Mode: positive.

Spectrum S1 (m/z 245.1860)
86.0970 100 <C5H12N+>
120.0810 18 <C8H10N+>
125.0712 6 <C6H9N2O+>
132.1017 6 <C6H14NO2+>
153.0661 2
153.1018 2
154.0737 6
172.1119 4
181.0972 46
199.1803 3
217.1345 6
245.1844 7 <C12H25N2O3+ (precursor)>
Interpretation: Ion C12H25N2O3+, likely [M+H]+ of C12H24N2O3; structure open. Likely class: Carboxylic acids and derivatives. Observed at 448 s.
Possible structures for C12H24N2O3 [M+H]+ (probability): Leucylleucine, CC(C)CC(N)C(=O)NC(CC(C)C)C(=O)O (0.30) | H-Leu-Ile-OH, CCC(C)C(NC(=O)C(N)CC(C)C)C(=O)O (0.05) | Isoleucylisoleucine, CCC(C)C(N)C(=O)NC(C(=O)O)C(C)CC (0.03) | H-Ile-Leu-OH, CCC(C)C(N)C(=O)NC(CC(C)C)C(=O)O (0.03) | something else (0.59)

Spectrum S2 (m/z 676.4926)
79.0549 3
81.0705 17 <C6H9+>
83.0861 13 <C6H11+>
85.1017 6 <C6H13+>
93.0703 3
95.0861 20 <C7H11+>
97.1016 8 <C7H13+>
107.0861 3
109.1018 9 <C8H13+>
111.1171 2
121.1016 9 <C9H13+>
123.1170 6 <C9H15+>
135.1171 4
149.1329 2
237.2215 3
299.2554 3
535.4725 100 <C34H63O4+>
Interpretation: Lipid: PE 31:1 (C36H70NO8P, [M+H]+). Observed at 450 s.

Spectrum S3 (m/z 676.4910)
81.0704 12 <C6H9+>
83.0859 8 <C6H11+>
85.1017 4
93.0707 2
95.0858 12 <C7H11+>
97.1016 6 <C7H13+>
107.0861 4 <C8H11+>
109.1016 9 <C8H13+>
121.1013 7 <C9H13+>
123.1167 4 <C9H15+>
125.1327 2
135.1169 4 <C10H15+>
137.1327 2
237.2206 2
497.1066 2
528.9602 2
535.4724 100 <C34H63O4+>
Interpretation: Level 3: PE 31:1 | C36H70NO8P | [M+H]+. Observed at 456 s.

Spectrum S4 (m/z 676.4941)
79.0547 3
81.0706 15 <C6H9+>
83.0860 13 <C6H11+>
93.0703 4
95.0861 19 <C7H11+>
97.1017 8 <C7H13+>
109.1016 11 <C8H13+>
111.1173 3
121.1014 7 <C9H13+>
123.1169 5 <C9H15+>
135.1169 6 <C10H15+>
137.1326 3
223.2056 3
237.2217 2
266.2481 3
299.2585 2
535.4723 100 <C34H63O4+>
Interpretation: phosphatidylethanolamine; PE 31:1; C36H70NO8P; [M+H]+. Observed at 458 s.

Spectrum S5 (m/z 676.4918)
81.0705 14 <C6H9+>
83.0862 12 <C6H11+>
85.1017 5 <C6H13+>
89.0603 3
95.0859 16 <C7H11+>
97.1017 7 <C7H13+>
107.0854 2
109.1014 10 <C8H13+>
111.1171 3
121.1013 6 <C9H13+>
123.1169 6 <C9H15+>
135.1170 5 <C10H15+>
223.2056 2
237.2221 3
266.2492 3
535.4724 100 <C34H63O4+>
Interpretation: Level 3: PE 31:1 | C36H70NO8P | [M+H]+. Only the total of carbons and double bonds is known. Observed at 458 s.

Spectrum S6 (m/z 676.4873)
81.0705 16 <C6H9+>
83.0863 12 <C6H11+>
85.1018 4
87.0447 3
89.0604 3
93.0706 3
95.0859 15 <C7H11+>
97.1015 6 <C7H13+>
99.0806 3
109.1015 9 <C8H13+>
111.1169 3
121.1014 5 <C9H13+>
123.1169 7 <C9H15+>
135.1173 5 <C10H15+>
135.8712 2
137.1332 2
158.1999 2
205.1945 2
223.2065 4
257.9795 3
266.2475 3
279.9979 2
299.2551 3
448.2114 2
535.4727 100 <C34H63O4+>
Interpretation: Ion formula C36H71NO8P+; adduct and structure open. Likely class: Glycerophospholipids. Observed at 461 s.

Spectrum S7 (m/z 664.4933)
81.0706 12 <C6H9+>
83.0860 7 <C6H11+>
85.1017 7 <C6H13+>
89.0603 3
95.0860 17 <C7H11+>
97.1015 6 <C7H13+>
109.1016 9 <C8H13+>
111.1172 4
123.1169 6 <C9H15+>
133.0853 2
211.2055 3
254.2469 3
523.4724 100 <C33H63O4+>
Interpretation: PE 30:0, C35H70NO8P, [M+H]+; phosphatidylethanolamine by its class-specific fragments. Observed at 478 s.

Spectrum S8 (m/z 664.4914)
81.0704 11 <C6H9+>
83.0862 7 <C6H11+>
85.1017 8 <C6H13+>
89.0602 3
95.0861 20 <C7H11+>
97.1018 7 <C7H13+>
109.1015 12 <C8H13+>
111.1174 2
123.1170 6 <C9H15+>
133.0857 2
137.1328 3
211.2055 4 <C14H27O+>
239.2371 3
254.2481 4 <C16H32NO+>
523.4724 100 <C33H63O4+>
Interpretation: phosphatidylethanolamine; PE 30:0; C35H70NO8P; [M+H]+. Only the total of carbons and double bonds is known. Observed at 483 s.

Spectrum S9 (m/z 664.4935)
81.0704 13 <C6H9+>
83.0862 6 <C6H11+>
85.1017 11 <C6H13+>
87.0444 2
89.0603 4
95.0861 16 <C7H11+>
97.1015 6 <C7H13+>
109.1019 10 <C8H13+>
123.1170 5 <C9H15+>
133.0857 2
137.1323 2
211.2054 5 <C14H27O+>
239.2371 6 <C16H31O+>
254.2479 4
285.2421 3
523.4725 100 <C33H63O4+>
Interpretation: Lipid: PE 30:0 (C35H70NO8P, [M+H]+). Observed at 488 s.

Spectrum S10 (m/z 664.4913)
81.0705 12 <C6H9+>
83.0863 7 <C6H11+>
85.1018 11 <C6H13+>
89.0604 3
95.0861 21 <C7H11+>
97.1018 5 <C7H13+>
109.1015 12 <C8H13+>
111.1175 4
123.1174 6 <C9H15+>
133.0864 2
137.1323 2
211.2058 3
239.2374 2
254.2478 2
523.4721 100 <C33H63O4+>
Interpretation: phosphatidylethanolamine; PE 30:0; C35H70NO8P; [M+H]+. Only the total of carbons and double bonds is known. Observed at 488 s.

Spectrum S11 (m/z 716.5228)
79.0549 3
81.0705 16 <C6H9+>
83.0861 13 <C6H11+>
93.0703 5 <C7H9+>
95.0860 18 <C7H11+>
97.1017 10 <C7H13+>
107.0858 4
109.1016 10 <C8H13+>
111.1173 4
121.1014 10 <C9H13+>
123.1171 4
135.1170 9 <C10H15+>
137.1325 3
149.1326 5 <C11H17+>
237.2212 4
265.2521 4
280.2631 5 <C18H34NO+>
575.5036 100 <C37H67O4+>
Interpretation: Lipid: PE 34:2 (C39H74NO8P, [M+H]+). Sum composition; the individual chains are not resolved. Observed at 491 s.

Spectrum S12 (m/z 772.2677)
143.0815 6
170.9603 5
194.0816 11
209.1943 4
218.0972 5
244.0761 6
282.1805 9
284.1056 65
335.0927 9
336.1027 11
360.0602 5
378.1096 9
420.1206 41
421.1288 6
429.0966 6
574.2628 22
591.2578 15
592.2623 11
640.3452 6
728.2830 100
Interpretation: No confident match or formula. Observed at 550 s.

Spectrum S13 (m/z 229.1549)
86.0606 3 <C4H8NO+>
86.0970 10 <C5H12N+>
113.0709 2 <C5H9N2O+>
127.0867 3 <C6H11N2O+>
132.1022 2 <C6H14NO2+ (C5H7NO lost)>
161.0184 3
163.9404 2
164.9416 2
167.1184 1 <C9H15N2O+ (C2H6O2 lost)>
181.0979 2 <C9H13N2O2+ (C2H8O lost)>
183.1133 8 <C9H15N2O2+ (C2H6O lost)>
183.1492 11 <C10H19N2O+ (CH2O2 lost)>
184.1332 5 <C10H18NO2+ (CH3NO lost)>
197.2168 1
211.1081 4
211.1443 2 <C11H19N2O2+ (H2O lost)>
229.1548 100 <C11H21N2O3+ (precursor)>
Interpretation: Ion C11H21N2O3+, likely [M+H]+ of C11H20N2O3; structure open. Likely class: Carboxylic acids and derivatives. Observed at 594 s.

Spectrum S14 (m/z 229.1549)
83.0204 1
84.0815 1 <C5H10N+>
85.0655 1 <C5H9O+>
86.0607 3 <C4H8NO+>
86.0969 8 <C5H12N+>
94.0289 2 <C5H4NO+>
113.0707 1 <C5H9N2O+>
113.9644 2
132.1026 2 <C6H14NO2+ (C5H7NO lost)>
161.0187 2
164.9441 2
181.0974 1 <C9H13N2O2+ (C2H8O lost)>
183.1129 11 <C9H15N2O2+ (C2H6O lost)>
183.1492 11 <C10H19N2O+ (CH2O2 lost)>
184.1329 8 <C10H18NO2+ (CH3NO lost)>
211.1080 4
211.1440 4 <C11H19N2O2+ (H2O lost)>
229.1550 100 <C11H21N2O3+ (precursor)>
Interpretation: Ion C11H21N2O3+, likely [M+H]+ of C11H20N2O3; structure open. Likely class: Carboxylic acids and derivatives. Observed at 613 s.

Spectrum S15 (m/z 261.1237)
86.0606 30 <C4H8NO+>
86.0970 25 <C5H12N+>
91.0547 2
103.0542 2
107.0492 9 <C7H7O+>
114.0551 4 <C5H8NO2+>
120.0810 100 <C8H10N+>
136.0758 17 <C8H10NO+>
154.0728 2
155.0813 6 <C7H11N2O2+>
170.0686 3
170.0959 3
187.1227 11 <C12H15N2+ (C2H2O3 lost)>
188.1432 7
197.1284 10
198.1488 6
215.1176 17 <C13H15N2O+ (CH2O2 lost)>
216.1382 5
233.1279 8 <C13H17N2O2+ (CO lost)>
233.1645 9
237.9085 3
243.1126 7 <C14H15N2O2+ (H2O lost)>
261.1233 77 <C14H17N2O3+ (precursor)>
Interpretation: Ion C14H17N2O3+, likely [M+H]+ of C14H16N2O3; structure open. Likely class: Carboxylic acids and derivatives. Observed at 643 s.
Possible structures for C14H16N2O3 [M+H]+ (probability): cyclo(Phe-4-Hyp), O=C1C(Cc2ccccc2)N=C(O)C2CC(O)CN12 (0.26) | cyclo(-L-Phe-D-6-Hyp), O=C1C(Cc2ccccc2)N=C(O)C2(O)CCCN12 (0.10) | 3S-hydroxylcyclo(S-Pro-S-Phe), O=C1NC(Cc2ccccc2)C(=O)N2C(O)CCC12 (0.04) | something else (0.60)

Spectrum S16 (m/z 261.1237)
86.0607 26 <C4H8NO+>
86.0970 29 <C5H12N+>
107.0495 7 <C7H7O+>
114.0554 4
120.0810 100 <C8H10N+>
131.0489 2
132.0810 2
132.1015 2
136.0758 17 <C8H10NO+>
154.0734 3
155.0816 4
160.1125 3
170.0689 5
170.0956 3
187.1236 10 <C12H15N2+ (C2H2O3 lost)>
188.1068 3
188.1432 5
197.1289 6
198.1489 6
215.1183 18 <C13H15N2O+ (CH2O2 lost)>
216.1378 5
233.1286 8 <C13H17N2O2+ (CO lost)>
233.1649 9
237.9091 2
243.1130 7 <C14H15N2O2+ (H2O lost)>
244.0970 2
261.1233 73 <C14H17N2O3+ (precursor)>
Interpretation: Ion formula C14H17N2O3+; adduct and structure open. Likely class: Carboxylic acids and derivatives. Observed at 653 s.

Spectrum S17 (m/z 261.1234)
86.0607 27 <C4H8NO+>
86.0971 28 <C5H12N+>
91.0549 2
107.0496 9 <C7H7O+>
114.0552 4 <C5H8NO2+>
120.0811 100 <C8H10N+>
131.0489 2
132.1022 2
136.0759 18 <C8H10NO+>
155.0813 4 <C7H11N2O2+>
160.1130 3
170.0684 4
170.0961 4
187.1234 10 <C12H15N2+ (C2H2O3 lost)>
188.1432 10
197.1285 7
198.1491 6
215.1180 16 <C13H15N2O+ (CH2O2 lost)>
216.1382 7
233.1290 10 <C13H17N2O2+ (CO lost)>
233.1639 10
243.1123 7 <C14H15N2O2+ (H2O lost)>
261.1234 79 <C14H17N2O3+ (precursor)>
Interpretation: Ion formula C14H17N2O3+; adduct and structure open. Likely class: Carboxylic acids and derivatives. Observed at 663 s.

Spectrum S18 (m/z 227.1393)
86.0607 33 <C4H8NO+>
86.0970 85 <C5H12N+>
90.9772 53
98.0606 3
100.0763 5 <C5H10NO+>
113.0714 3
113.9640 6
114.0554 5 <C5H8NO2+>
114.0918 10 <C6H12NO+>
124.1120 2
125.0712 4 <C6H9N2O+>
131.9745 2
136.1123 2
153.1387 17 <C9H17N2+ (C2H2O3 lost)>
154.1590 7
158.9640 6
167.1183 3 <C9H15N2O+ (C2H4O2 lost)>
181.0976 2
181.1335 24 <C10H17N2O+ (CH2O2 lost)>
182.1183 4 <C10H16NO2+ (CH3NO lost)>
182.1539 8
199.1442 8 <C10H19N2O2+ (CO lost)>
199.1812 6
209.0925 2
209.1288 6 <C11H17N2O2+ (H2O lost)>
227.1392 100 <C11H19N2O3+ (precursor)>
Interpretation: Ion C11H19N2O3+, likely [M+H]+ of C11H18N2O3; structure open. Likely class: Carboxylic acids and derivatives. Observed at 692 s.
Possible structures for C11H18N2O3 [M+H]+ (probability): cyclo(L-Leu-L-4-Hyp), CC(C)CC1NC(=O)C2CC(O)CN2C1=O (0.11) | CCC(C)C1NC(=O)C2CC(O)CN2C1=O (0.08) | CC(C)CC1NC(=O)C2C(O)CCN2C1=O (0.07) | CC(C)CC1N=C(O)C2CCC(O)N2C1=O (0.03) | something else (0.71)

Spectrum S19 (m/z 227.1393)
86.0606 36 <C4H8NO+>
86.0970 81 <C5H12N+>
90.9772 56
98.0604 3
100.0761 5 <C5H10NO+>
113.0710 3
113.9642 4
114.0555 5 <C5H8NO2+>
114.0917 11 <C6H12NO+>
124.1123 3
125.0711 4 <C6H9N2O+>
136.1123 2
153.1388 17 <C9H17N2+ (C2H2O3 lost)>
154.1225 3
154.1594 7
158.9641 6
167.1182 3 <C9H15N2O+ (C2H4O2 lost)>
181.0975 2
181.1336 27 <C10H17N2O+ (CH2O2 lost)>
182.1180 5 <C10H16NO2+ (CH3NO lost)>
182.1539 11
199.1439 11 <C10H19N2O2+ (CO lost)>
199.1803 6
209.0928 2
209.1282 6 <C11H17N2O2+ (H2O lost)>
227.1392 100 <C11H19N2O3+ (precursor)>
Interpretation: Ion C11H19N2O3+, likely [M+H]+ of C11H18N2O3; structure open. Likely class: Carboxylic acids and derivatives. Observed at 697 s.
Possible structures for C11H18N2O3 [M+H]+ (probability): cyclo(L-Leu-L-4-Hyp), CC(C)CC1NC(=O)C2CC(O)CN2C1=O (0.11) | CCC(C)C1NC(=O)C2CC(O)CN2C1=O (0.08) | CC(C)CC1NC(=O)C2C(O)CCN2C1=O (0.07) | CC(C)CC1N=C(O)C2CCC(O)N2C1=O (0.03) | something else (0.71)

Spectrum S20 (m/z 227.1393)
86.0606 33 <C4H8NO+>
86.0970 74 <C5H12N+>
90.9772 58
98.0604 2
98.0969 2
100.0761 5 <C5H10NO+>
113.0713 2
113.9640 3
114.0553 4 <C5H8NO2+>
114.0918 10 <C6H12NO+>
124.1122 2
125.0717 2
136.1121 2
153.1387 17 <C9H17N2+ (C2H2O3 lost)>
154.1228 2
154.1591 6
158.9642 7
167.1181 3 <C9H15N2O+ (C2H4O2 lost)>
181.0986 2
181.1335 25 <C10H17N2O+ (CH2O2 lost)>
182.1169 5 <C10H16NO2+ (CH3NO lost)>
182.1541 10
199.1445 7 <C10H19N2O2+ (CO lost)>
199.1804 5
209.0922 2
209.1289 7 <C11H17N2O2+ (H2O lost)>
227.1392 100 <C11H19N2O3+ (precursor)>
Interpretation: Ion C11H19N2O3+, likely [M+H]+ of C11H18N2O3; structure open. Likely class: Carboxylic acids and derivatives. Observed at 702 s.
Possible structures for C11H18N2O3 [M+H]+ (probability): cyclo(L-Leu-L-4-Hyp), CC(C)CC1NC(=O)C2CC(O)CN2C1=O (0.11) | CCC(C)C1NC(=O)C2CC(O)CN2C1=O (0.08) | CC(C)CC1NC(=O)C2C(O)CCN2C1=O (0.07) | CC(C)CC1N=C(O)C2CCC(O)N2C1=O (0.03) | something else (0.71)

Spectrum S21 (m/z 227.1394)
86.0606 38 <C4H8NO+>
86.0970 85 <C5H12N+>
90.9771 77
98.0604 2
100.0761 7 <C5H10NO+>
113.0711 3
113.9640 3
114.0553 5 <C5H8NO2+>
114.0917 11 <C6H12NO+>
124.1123 2
125.0712 4 <C6H9N2O+>
136.1123 2
153.1386 18 <C9H17N2+ (C2H2O3 lost)>
154.1229 2
154.1587 6
158.9638 7
167.1179 3
181.0976 3
181.1336 26 <C10H17N2O+ (CH2O2 lost)>
182.1180 5 <C10H16NO2+ (CH3NO lost)>
182.1541 12
199.1442 10 <C10H19N2O2+ (CO lost)>
199.1807 6
209.0918 2
209.1283 7 <C11H17N2O2+ (H2O lost)>
227.1391 100 <C11H19N2O3+ (precursor)>
Interpretation: Ion C11H19N2O3+, likely [M+H]+ of C11H18N2O3; structure open. Likely class: Carboxylic acids and derivatives. Observed at 707 s.
Possible structures for C11H18N2O3 [M+H]+ (probability): cyclo(L-Leu-L-4-Hyp), CC(C)CC1NC(=O)C2CC(O)CN2C1=O (0.11) | CCC(C)C1NC(=O)C2CC(O)CN2C1=O (0.08) | CC(C)CC1NC(=O)C2C(O)CCN2C1=O (0.07) | CC(C)CC1N=C(O)C2CCC(O)N2C1=O (0.03) | something else (0.71)

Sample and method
Sample origin: Alteromonas
MS platform: Q Exactive
Preparation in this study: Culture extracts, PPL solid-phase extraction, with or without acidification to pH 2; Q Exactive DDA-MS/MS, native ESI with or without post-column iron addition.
Sample: extract: PPL SPE, acidified to pH 2; genotype: wild type; method: native ESI with post-column iron addition; medium: iron-free medium
Dataset: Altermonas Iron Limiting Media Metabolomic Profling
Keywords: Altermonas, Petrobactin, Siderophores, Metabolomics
